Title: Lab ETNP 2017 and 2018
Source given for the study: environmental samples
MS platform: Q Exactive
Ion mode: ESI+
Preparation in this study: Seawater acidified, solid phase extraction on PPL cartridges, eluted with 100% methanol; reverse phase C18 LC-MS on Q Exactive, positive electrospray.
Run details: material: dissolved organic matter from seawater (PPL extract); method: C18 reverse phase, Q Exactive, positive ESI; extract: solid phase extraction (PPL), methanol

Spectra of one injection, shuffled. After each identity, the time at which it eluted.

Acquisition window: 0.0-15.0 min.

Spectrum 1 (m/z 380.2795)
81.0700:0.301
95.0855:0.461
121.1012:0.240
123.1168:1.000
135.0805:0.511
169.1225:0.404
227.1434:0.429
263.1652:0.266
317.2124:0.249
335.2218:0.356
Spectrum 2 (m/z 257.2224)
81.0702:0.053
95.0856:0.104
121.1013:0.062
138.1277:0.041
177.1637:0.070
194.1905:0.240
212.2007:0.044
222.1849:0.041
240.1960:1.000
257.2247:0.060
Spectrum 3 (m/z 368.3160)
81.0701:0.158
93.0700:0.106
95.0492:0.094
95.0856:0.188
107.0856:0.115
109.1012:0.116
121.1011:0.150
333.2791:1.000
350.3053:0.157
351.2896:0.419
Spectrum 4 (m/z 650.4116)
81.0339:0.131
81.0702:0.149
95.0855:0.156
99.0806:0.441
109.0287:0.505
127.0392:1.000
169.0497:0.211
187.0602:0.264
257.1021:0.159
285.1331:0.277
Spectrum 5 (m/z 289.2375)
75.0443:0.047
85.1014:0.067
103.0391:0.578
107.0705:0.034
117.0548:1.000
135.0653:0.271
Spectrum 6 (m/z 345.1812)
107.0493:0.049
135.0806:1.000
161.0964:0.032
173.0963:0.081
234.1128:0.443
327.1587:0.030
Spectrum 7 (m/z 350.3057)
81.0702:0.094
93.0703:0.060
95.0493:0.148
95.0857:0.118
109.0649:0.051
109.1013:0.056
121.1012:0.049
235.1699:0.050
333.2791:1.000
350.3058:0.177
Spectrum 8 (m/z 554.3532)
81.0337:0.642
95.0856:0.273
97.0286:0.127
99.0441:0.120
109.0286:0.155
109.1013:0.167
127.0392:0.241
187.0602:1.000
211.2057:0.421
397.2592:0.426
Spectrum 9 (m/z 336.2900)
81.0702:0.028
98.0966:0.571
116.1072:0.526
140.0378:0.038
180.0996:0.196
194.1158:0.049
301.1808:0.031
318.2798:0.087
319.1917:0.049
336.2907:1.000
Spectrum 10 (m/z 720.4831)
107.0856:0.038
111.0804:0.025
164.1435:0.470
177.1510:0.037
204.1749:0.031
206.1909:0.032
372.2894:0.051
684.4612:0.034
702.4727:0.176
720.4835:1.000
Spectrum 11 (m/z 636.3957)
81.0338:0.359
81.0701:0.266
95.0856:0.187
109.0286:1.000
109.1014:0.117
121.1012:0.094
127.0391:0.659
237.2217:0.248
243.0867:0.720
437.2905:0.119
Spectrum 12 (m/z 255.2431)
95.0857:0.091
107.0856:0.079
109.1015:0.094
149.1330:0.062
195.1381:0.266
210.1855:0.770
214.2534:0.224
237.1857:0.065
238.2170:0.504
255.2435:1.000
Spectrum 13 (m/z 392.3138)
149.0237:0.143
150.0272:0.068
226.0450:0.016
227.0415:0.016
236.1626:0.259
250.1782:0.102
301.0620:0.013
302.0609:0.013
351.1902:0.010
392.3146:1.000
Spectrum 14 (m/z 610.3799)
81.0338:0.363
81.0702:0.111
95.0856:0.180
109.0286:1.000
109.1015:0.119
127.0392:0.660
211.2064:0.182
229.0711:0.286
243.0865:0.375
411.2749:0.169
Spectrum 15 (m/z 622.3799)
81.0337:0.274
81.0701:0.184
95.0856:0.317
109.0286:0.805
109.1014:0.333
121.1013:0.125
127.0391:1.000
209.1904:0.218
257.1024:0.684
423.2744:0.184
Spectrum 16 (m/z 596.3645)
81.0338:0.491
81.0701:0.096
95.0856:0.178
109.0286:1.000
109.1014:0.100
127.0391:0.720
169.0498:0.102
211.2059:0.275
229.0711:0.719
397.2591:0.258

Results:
1 (380.2795): Likely formula C22H34O4 ([M+NH4]+, ion C22H38NO4+). Retention 10.1 min.
Fragment ions: 335.2218 = C20H31O4+ | 317.2124 = C20H29O3+ | 263.1652 = C16H23O3+ | 169.1225 = C10H17O2+ | 135.0805 = C9H11O+ | 123.1168 = C9H15+ | 121.1012 = C9H13+ | 95.0855 = C7H11+ | 81.0700 = C6H9+
2 (257.2224): Likely formula C14H28N2O2 ([M+H]+, ion C14H29N2O2+). Likely class: Fatty Acyls. Retention 7.0 min.
Ranked candidates: tetradecanediamide, NC(=O)CCCCCCCCCCCCC(N)=O as [M+H]+ 44% | 13-cyanotridecanoic acid, N#CCCCCCCCCCCCCC(=O)O as [M+NH4]+ 7% | not listed 49%
Fragment ions: 257.2247 = C14H29N2O2+ (precursor) | 240.1960 = C14H26NO2+ | 222.1849 = C14H24NO+ | 212.2007 = C13H26NO+ | 194.1905 = C13H24N+ | 177.1637 = C13H21+ | 138.1277 = C9H16N+ | 121.1013 = C9H13+ | 95.0856 = C7H11+ | 81.0702 = C6H9+
3 (368.3160): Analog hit: 5-(1,2,4a,5-tetramethyl-7-oxo-3,4,8,8a-tetrahydro-2H-naphthalen-1-yl)-3-methylpentanoic acid | CC1=CC(=O)CC2C1(C)CCC(C)C2(C)CCC(C)CC(=O)O | [M+NH4]+ | delta +30.0470 | +C2H6. Ion C22H42NO3+, neutral C22H38O3. The formula is firmer than the structure. Retention 10.2 min.
Fragment ions: 351.2896 = C22H39O3+ | 333.2791 = C22H37O2+ | 121.1011 = C9H13+ | 109.1012 = C8H13+ | 107.0856 = C8H11+ | 95.0856 = C7H11+ | 93.0700 = C7H9+ | 81.0701 = C6H9+
4 (650.4116): Likely formula C32H56O12 ([M+NH4]+, ion C32H60NO12+). Likely class: Saccharolipids. Retention 10.8 min.
Fragment ions: 285.1331 = C14H21O6+ | 257.1021 = C12H17O6+ | 187.0602 = C8H11O5+ | 169.0497 = C8H9O4+ | 127.0392 = C6H7O3+ | 109.0287 = C6H5O2+ | 99.0806 = C6H11O+ | 95.0855 = C7H11+ | 81.0702 = C6H9+ | 81.0339 = C5H5O+
5 (289.2375): Likely formula C16H32O4 ([M+H]+, ion C16H33O4+). Retention 11.1 min.
Fragment ions: 135.0653 = C5H11O4+ | 117.0548 = C5H9O3+ | 103.0391 = C4H7O3+ | 85.1014 = C6H13+ | 75.0443 = C3H7O2+
6 (345.1812): Composition C19H25N2O4+; not identified further. Retention 8.2 min.
Fragment ions: 234.1128 = C13H16NO3+ | 173.0963 = C12H13O+ | 135.0806 = C9H11O+ | 107.0493 = C7H7O+
7 (350.3057): Composition C22H40NO2+; not identified further. Retention 11.5 min.
Fragment ions: 350.3058 = C22H40NO2+ (precursor) | 333.2791 = C22H37O2+ | 235.1699 = C15H23O2+ | 121.1012 = C9H13+ | 109.1013 = C8H13+ | 109.0649 = C7H9O+ | 95.0857 = C7H11+ | 95.0493 = C6H7O+ | 93.0703 = C7H9+ | 81.0702 = C6H9+
8 (554.3532): Likely formula C26H48O11 ([M+NH4]+, ion C26H52NO11+). Likely class: Saccharolipids. Retention 10.3 min.
Fragment ions: 211.2057 = C14H27O+ | 187.0602 = C8H11O5+ | 127.0392 = C6H7O3+ | 109.1013 = C8H13+ | 109.0286 = C6H5O2+ | 99.0441 = C5H7O2+ | 97.0286 = C5H5O2+ | 95.0856 = C7H11+ | 81.0337 = C5H5O+
9 (336.2900): Likely formula C21H37NO2 ([M+H]+, ion C21H38NO2+). Retention 9.6 min.
Fragment ions: 336.2907 = C21H38NO2+ (precursor) | 318.2798 = C21H36NO+ | 116.1072 = C6H14NO+ | 98.0966 = C6H12N+ | 81.0702 = C6H9+
10 (720.4831): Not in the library, but it fragments like pinnatoxin E (C=CC1=CC2C3OC4(CC5CCCC6(CCC7(OC(CCC7(C)O)CC(=C)CCCC7=NCC(C)C(C)CC72CC1)O6)O5)CC(C)C(O)C3O4) offset by +26.0157 = +C2H2. Formula C44H65NO7, [M+H]+. Treat the relationship as a lead only. Retention 8.4 min.
Fragment ions: 720.4835 = C44H66NO7+ (precursor) | 702.4727 = C44H64NO6+ | 684.4612 = C44H62NO5+ | 206.1909 = C14H24N+ | 204.1749 = C14H22N+ | 164.1435 = C11H18N+ | 107.0856 = C8H11+
11 (636.3957): Likely formula C31H54O12 ([M+NH4]+, ion C31H58NO12+). Retention 10.8 min.
Fragment ions: 243.0867 = C11H15O6+ | 237.2217 = C16H29O+ | 127.0391 = C6H7O3+ | 121.1012 = C9H13+ | 109.1014 = C8H13+ | 109.0286 = C6H5O2+ | 95.0856 = C7H11+ | 81.0701 = C6H9+ | 81.0338 = C5H5O+
12 (255.2431): Composition C15H31N2O+; not identified further. Retention 9.4 min.
Fragment ions: 255.2435 = C15H31N2O+ (precursor) | 238.2170 = C15H28NO+ | 210.1855 = C13H24NO+ | 109.1015 = C8H13+ | 107.0856 = C8H11+ | 95.0857 = C7H11+
13 (392.3138): Composition C22H43NNaO3+; not identified further. This ion alone may not settle the call. Retention 10.5 min.
Fragment ions: 392.3146 = C22H43NNaO3+ (precursor) | 250.1782 = C13H25NNaO2+ | 236.1626 = C12H23NNaO2+
14 (610.3799): Likely formula C29H52O12 ([M+NH4]+, ion C29H56NO12+). Likely class: Saccharolipids. Retention 10.7 min.
Fragment ions: 243.0865 = C11H15O6+ | 229.0711 = C10H13O6+ | 211.2064 = C14H27O+ | 127.0392 = C6H7O3+ | 109.1015 = C8H13+ | 109.0286 = C6H5O2+ | 95.0856 = C7H11+ | 81.0702 = C6H9+ | 81.0338 = C5H5O+
15 (622.3799): Likely formula C30H52O12 ([M+NH4]+, ion C30H56NO12+). Retention 10.6 min.
Fragment ions: 257.1024 = C12H17O6+ | 209.1904 = C14H25O+ | 127.0391 = C6H7O3+ | 121.1013 = C9H13+ | 109.1014 = C8H13+ | 109.0286 = C6H5O2+ | 95.0856 = C7H11+ | 81.0701 = C6H9+ | 81.0337 = C5H5O+
16 (596.3645): Likely formula C28H50O12 ([M+NH4]+, ion C28H54NO12+). Likely class: Saccharolipids. Retention 10.6 min.
Ranked candidates for C28H50O12 [M+NH4]+: Ustilipid F3, CCCCCCCCCCCCCC(=O)OC1C(OC(C)=O)C(CO)OC(OCC(O)C(O)CO)C1OC(C)=O 7% | CCCCCCCCCCCCCC(=O)OC1C(O)C(COC(C)=O)OC(OCC(O)C(O)CO)C1OC(C)=O (in silico) 3% | not listed 90%
Fragment ions: 229.0711 = C10H13O6+ | 211.2059 = C14H27O+ | 169.0498 = C8H9O4+ | 127.0391 = C6H7O3+ | 109.1014 = C8H13+ | 109.0286 = C6H5O2+ | 95.0856 = C7H11+ | 81.0701 = C6H9+ | 81.0338 = C5H5O+
